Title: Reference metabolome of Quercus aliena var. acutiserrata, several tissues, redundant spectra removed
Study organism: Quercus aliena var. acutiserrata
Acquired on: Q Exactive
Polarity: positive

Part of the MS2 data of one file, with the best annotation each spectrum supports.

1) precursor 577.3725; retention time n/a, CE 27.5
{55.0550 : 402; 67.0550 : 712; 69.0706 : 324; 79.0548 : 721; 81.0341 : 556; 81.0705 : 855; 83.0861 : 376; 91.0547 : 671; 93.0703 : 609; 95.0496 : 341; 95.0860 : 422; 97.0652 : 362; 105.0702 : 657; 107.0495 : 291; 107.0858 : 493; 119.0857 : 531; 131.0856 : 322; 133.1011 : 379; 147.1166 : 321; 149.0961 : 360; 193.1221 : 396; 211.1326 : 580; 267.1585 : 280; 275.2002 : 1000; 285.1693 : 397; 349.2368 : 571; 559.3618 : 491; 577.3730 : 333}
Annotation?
Composition C33H53O8+; not identified further. (p = 0.96)

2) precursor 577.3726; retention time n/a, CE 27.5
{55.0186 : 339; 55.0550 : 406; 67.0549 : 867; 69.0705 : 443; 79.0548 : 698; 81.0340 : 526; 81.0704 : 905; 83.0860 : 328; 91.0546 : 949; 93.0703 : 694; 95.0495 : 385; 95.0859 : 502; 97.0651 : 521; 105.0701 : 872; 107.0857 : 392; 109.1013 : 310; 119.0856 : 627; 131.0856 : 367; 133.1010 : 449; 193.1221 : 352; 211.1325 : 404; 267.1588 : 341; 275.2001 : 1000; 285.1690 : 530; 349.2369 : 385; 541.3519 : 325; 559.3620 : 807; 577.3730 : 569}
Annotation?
Composition C33H53O8+; not identified further. (p = 0.96)

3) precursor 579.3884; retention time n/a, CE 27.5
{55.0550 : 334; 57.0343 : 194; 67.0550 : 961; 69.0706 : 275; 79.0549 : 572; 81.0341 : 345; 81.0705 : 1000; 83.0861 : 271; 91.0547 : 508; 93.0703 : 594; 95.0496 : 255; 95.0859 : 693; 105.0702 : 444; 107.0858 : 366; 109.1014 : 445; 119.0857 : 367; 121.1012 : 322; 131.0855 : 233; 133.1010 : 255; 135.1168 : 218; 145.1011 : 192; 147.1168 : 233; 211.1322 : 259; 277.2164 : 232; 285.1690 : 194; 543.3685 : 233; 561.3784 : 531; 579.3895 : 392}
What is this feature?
Composition C33H55O8+; not identified further. (p = 0.97)

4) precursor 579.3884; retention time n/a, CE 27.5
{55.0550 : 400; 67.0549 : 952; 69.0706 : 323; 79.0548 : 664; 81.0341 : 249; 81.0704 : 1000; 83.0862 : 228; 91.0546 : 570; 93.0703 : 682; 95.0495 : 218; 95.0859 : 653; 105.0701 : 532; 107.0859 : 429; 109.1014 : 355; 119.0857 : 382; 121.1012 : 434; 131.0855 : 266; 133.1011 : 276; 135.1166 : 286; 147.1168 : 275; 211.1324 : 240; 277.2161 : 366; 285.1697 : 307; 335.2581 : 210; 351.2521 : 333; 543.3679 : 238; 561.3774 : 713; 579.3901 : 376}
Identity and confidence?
Composition C33H55O8+; not identified further. (p = 0.97)

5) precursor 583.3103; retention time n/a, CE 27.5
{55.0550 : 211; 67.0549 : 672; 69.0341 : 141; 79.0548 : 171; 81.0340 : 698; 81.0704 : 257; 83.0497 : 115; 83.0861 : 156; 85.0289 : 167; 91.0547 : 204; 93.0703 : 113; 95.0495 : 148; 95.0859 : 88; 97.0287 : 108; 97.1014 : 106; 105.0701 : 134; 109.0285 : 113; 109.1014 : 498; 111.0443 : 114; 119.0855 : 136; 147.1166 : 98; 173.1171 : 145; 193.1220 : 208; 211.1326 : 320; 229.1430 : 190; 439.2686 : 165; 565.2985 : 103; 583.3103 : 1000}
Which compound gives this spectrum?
Composition C30H47O11+; not identified further. (p = 0.99)

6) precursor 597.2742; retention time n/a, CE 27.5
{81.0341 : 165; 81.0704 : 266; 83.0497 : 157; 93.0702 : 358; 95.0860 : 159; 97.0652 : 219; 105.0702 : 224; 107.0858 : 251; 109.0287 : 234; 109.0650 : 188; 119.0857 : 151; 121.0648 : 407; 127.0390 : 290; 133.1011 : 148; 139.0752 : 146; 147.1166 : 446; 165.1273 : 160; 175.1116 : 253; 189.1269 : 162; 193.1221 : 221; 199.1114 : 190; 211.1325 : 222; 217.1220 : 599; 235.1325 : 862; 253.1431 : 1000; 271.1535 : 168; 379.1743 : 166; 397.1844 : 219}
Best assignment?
Likely formula C26H44O15 ([M+H]+, ion C26H45O15+). (p = 0.78)

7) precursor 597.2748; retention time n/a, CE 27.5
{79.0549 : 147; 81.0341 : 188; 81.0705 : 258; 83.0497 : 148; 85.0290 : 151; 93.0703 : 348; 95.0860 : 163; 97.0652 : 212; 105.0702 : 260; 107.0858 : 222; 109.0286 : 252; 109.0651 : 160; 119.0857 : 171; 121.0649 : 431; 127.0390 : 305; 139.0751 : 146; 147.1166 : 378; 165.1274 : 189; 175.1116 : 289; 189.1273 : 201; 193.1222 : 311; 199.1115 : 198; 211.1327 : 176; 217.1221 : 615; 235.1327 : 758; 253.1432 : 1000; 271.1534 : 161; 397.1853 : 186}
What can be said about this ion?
Likely formula C26H44O15 ([M+H]+, ion C26H45O15+). (p = 0.78)

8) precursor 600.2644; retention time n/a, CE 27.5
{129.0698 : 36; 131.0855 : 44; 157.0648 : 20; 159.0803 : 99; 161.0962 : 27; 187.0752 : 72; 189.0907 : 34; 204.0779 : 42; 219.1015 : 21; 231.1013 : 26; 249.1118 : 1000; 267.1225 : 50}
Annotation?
Likely formula C28H38O13 ([M+NH4]+, ion C28H42NO13+). Class: Lignan glycosides. (p = 1.00).
Possible structures for C28H38O13 [M+NH4]+ (probability): Lyoniresinol 9'-glucoside, COc1cc(C2c3c(cc(OC)c(O)c3OC)CC(CO)C2COC2OC(CO)C(O)C(O)C2O)cc(OC)c1O, p=26%; Lyoniresinol 9-glucoside, COc1cc(C2c3c(cc(OC)c(O)c3OC)CC(COC3OC(CO)C(O)C(O)C3O)C2CO)cc(OC)c1O, p=7%; not listed, p=67%

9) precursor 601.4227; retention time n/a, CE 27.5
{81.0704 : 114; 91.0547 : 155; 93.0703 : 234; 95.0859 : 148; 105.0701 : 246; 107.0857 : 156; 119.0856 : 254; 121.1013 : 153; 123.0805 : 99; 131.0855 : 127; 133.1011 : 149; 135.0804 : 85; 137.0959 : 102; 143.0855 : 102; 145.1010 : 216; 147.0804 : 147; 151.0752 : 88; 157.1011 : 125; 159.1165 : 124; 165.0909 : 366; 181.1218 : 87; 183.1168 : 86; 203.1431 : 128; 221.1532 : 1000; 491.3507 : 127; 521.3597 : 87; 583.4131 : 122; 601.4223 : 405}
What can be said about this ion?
Composition C40H57O4+; not identified further. Class: Prenol lipids. (p = 1.00)

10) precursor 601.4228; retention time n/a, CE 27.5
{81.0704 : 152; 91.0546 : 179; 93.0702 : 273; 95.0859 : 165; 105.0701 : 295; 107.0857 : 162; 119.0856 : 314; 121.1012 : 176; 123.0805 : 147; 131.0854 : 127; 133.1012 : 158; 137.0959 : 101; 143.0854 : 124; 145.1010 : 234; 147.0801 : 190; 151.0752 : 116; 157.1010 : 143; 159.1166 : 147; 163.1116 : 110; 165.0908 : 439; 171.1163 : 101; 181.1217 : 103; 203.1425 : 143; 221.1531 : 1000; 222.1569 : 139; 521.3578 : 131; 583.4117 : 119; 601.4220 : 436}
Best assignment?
Composition C40H57O4+; not identified further. Class: Prenol lipids. (p = 0.98)

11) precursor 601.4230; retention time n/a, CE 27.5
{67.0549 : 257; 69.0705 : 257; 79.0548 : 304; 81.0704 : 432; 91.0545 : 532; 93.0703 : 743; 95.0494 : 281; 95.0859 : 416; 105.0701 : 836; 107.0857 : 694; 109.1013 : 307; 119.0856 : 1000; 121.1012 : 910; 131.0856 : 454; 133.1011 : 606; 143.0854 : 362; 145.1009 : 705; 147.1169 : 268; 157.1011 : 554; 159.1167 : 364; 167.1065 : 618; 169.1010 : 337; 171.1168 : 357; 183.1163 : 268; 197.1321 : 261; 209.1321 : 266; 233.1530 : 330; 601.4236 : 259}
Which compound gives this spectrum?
Composition C40H57O4+; not identified further. (p = 0.99)

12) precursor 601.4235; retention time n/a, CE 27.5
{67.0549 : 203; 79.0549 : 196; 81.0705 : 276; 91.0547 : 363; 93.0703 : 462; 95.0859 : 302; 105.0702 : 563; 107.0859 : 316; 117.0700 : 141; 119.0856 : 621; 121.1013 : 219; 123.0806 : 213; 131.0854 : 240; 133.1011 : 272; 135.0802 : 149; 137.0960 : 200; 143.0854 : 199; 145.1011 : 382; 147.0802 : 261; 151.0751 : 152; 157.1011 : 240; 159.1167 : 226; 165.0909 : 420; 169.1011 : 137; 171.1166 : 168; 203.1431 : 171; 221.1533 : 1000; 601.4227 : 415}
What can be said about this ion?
Composition C40H57O4+; not identified further. (p = 0.99)

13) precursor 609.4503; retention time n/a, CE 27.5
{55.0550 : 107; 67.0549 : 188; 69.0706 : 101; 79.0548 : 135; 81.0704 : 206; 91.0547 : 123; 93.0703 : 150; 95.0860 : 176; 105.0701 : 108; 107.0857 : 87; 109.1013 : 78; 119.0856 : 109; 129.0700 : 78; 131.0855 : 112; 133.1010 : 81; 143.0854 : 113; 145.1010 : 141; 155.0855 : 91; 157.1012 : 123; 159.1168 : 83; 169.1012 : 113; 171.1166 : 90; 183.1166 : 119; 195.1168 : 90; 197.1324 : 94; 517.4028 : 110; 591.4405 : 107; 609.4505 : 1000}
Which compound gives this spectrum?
Composition C39H61O5+; not identified further. (p = 0.95)

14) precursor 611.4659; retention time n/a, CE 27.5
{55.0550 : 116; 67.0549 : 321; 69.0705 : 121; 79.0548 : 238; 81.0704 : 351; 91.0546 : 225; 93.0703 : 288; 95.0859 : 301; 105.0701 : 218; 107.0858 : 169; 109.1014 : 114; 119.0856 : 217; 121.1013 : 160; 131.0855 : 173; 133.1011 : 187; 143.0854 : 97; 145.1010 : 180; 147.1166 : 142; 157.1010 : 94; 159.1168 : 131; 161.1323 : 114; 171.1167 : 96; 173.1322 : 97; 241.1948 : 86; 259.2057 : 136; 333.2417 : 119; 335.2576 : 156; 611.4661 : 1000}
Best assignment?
Composition C39H63O5+; not identified further. (p = 0.99)

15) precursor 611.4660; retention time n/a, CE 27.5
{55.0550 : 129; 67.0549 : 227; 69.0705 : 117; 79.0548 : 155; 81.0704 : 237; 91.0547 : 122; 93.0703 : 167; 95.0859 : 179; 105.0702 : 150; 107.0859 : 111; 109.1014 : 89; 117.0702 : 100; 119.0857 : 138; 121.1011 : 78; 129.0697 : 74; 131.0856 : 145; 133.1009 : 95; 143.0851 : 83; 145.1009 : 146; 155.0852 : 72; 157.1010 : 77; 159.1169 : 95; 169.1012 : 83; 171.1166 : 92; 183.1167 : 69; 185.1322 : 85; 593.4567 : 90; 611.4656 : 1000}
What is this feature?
Composition C39H63O5+; not identified further. (p = 0.99)

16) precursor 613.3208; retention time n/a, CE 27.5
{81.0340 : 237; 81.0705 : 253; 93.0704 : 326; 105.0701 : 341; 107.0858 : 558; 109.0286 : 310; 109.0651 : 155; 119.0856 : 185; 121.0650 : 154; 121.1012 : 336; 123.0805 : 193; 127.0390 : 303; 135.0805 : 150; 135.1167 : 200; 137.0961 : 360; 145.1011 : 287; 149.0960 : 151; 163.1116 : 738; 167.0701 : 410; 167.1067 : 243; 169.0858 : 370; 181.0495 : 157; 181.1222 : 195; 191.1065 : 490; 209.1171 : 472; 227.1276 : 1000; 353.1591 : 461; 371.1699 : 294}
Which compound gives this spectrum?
Composition C31H49O12+; not identified further. (p = 0.96)

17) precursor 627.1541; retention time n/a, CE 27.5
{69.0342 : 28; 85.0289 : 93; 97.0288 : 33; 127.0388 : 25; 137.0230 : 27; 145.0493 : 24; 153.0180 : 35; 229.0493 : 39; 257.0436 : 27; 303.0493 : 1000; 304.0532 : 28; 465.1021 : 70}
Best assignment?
[M+H]+ of C27H30O17: Quercetin 3-O-sophoroside, O=c1c(OC2OC(CO)C(O)C(O)C2OC2OC(CO)C(O)C(O)C2O)c(-c2ccc(O)c(O)c2)oc2cc(O)cc(O)c12, or an isomer much like it. Class: Flavonoids. (p = 0.96).
Possible structures for C27H30O17 [M+H]+ (probability): q-Gal-glu, O=c1c(OC2OC(CO)C(O)C(O)C2O)c(-c2ccc(O)c(O)c2)oc2cc(OC3OC(CO)C(O)C(O)C3O)cc(O)c12, p=24%; Quercetin 3-gentiobioside, O=c1c(OC2OC(COC3OC(CO)C(O)C(O)C3O)C(O)C(O)C2O)c(-c2ccc(O)c(O)c2)oc2cc(O)cc(O)c12, p=7%; Quercetin 3-O-sophoroside, O=c1c(OC2OC(CO)C(O)C(O)C2OC2OC(CO)C(O)C(O)C2O)c(-c2ccc(O)c(O)c2)oc2cc(O)cc(O)c12, p=7%; Quercetin-3,4'-O-di-beta-glucoside, O=c1c(OC2OC(CO)C(O)C(O)C2O)c(-c2ccc(OC3OC(CO)C(O)C(O)C3O)c(O)c2)oc2cc(O)cc(O)c12, p=4%; Quercetin 3-beta-laminaribioside, O=c1c(OC2OC(CO)C(O)C(OC3OC(CO)C(O)C(O)C3O)C2O)c(-c2ccc(O)c(O)c2)oc2cc(O)cc(O)c12, p=4%; not listed, p=54%

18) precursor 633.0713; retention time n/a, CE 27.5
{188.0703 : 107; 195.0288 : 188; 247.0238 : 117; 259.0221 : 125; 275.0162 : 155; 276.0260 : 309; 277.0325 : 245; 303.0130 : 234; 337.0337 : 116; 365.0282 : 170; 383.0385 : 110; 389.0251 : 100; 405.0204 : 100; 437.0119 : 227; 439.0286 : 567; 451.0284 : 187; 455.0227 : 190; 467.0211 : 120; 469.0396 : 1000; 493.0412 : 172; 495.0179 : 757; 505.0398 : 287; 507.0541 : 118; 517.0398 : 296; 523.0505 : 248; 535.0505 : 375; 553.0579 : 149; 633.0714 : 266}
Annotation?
Likely formula C27H20O18 ([M+H]+, ion C27H21O18+). Class: Tannins. (p = 0.96).
Possible structures for C27H20O18 [M+H]+ (probability): Castalin, O=C1OC(CO)C(O)C2OC(=O)c3c(c(O)c(O)c(O)c3-c3c(O)c(O)c(O)c4c3C(=O)OC2C4O)-c2c1cc(O)c(O)c2O, p=10%; O=C(O)c1c(-c2c(O)c(O)c(O)c3cc(C(O)C(O)C(O)CO)oc(=O)c23)c(O)c(O)c2oc(=O)c3cc(O)c(O)c(O)c3c12 (in silico), p=3%; not listed, p=87%

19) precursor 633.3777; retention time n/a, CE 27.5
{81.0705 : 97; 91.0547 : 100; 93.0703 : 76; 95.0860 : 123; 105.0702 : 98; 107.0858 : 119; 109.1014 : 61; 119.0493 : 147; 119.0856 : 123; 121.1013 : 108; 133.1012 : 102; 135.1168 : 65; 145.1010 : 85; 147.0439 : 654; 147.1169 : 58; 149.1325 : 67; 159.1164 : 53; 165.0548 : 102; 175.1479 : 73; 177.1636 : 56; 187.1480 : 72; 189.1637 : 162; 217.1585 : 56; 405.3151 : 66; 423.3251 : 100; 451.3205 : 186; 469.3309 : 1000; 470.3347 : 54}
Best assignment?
Likely formula C39H52O7 ([M+H]+, ion C39H53O7+). Class: Prenol lipids. (p = 0.99)

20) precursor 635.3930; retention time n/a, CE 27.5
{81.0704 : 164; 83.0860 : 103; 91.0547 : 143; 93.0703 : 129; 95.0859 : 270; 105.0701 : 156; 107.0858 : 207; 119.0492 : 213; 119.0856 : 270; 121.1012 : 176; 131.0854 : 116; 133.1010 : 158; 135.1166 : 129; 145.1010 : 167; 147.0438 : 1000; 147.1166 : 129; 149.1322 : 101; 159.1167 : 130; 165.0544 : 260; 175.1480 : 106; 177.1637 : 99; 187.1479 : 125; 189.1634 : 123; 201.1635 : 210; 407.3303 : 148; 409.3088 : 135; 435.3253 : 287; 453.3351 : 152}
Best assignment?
Likely formula C39H54O7 ([M+H]+, ion C39H55O7+). (p = 0.98)
